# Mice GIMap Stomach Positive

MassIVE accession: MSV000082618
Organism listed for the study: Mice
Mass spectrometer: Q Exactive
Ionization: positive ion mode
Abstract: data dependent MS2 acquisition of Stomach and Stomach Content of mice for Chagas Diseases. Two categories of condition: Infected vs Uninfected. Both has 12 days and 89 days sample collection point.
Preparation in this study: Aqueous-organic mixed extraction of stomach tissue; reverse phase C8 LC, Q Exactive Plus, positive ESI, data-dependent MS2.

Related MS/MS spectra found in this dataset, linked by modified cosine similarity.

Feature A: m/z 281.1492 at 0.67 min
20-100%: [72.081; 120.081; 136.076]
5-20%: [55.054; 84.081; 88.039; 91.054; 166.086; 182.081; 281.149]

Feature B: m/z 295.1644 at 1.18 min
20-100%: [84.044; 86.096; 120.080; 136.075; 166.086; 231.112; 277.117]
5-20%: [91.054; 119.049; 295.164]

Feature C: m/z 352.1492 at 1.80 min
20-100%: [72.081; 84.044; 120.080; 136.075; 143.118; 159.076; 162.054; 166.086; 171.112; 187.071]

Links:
B vs A: delta m/z 14.015, +CH2
C vs A: delta m/z 71.000, +C2HNO2

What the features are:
B: Level 3: C15H22N2O4 | [M+H]+ | H-Tyr-Leu-OH or isomer | CC(C)CC(NC(=O)C(N)Cc1ccc(O)cc1)C(=O)O. (Carboxylic acids and derivatives)
A: Propagated from B (-CH2): C14H20N2O4 as [M+H]+. Suggests one CH2 fewer (demethylated form or lower homolog).
C: Likely formula C16H21N3O6 ([M+H]+, ion C16H22N3O6+). Estimated probability 0.98.
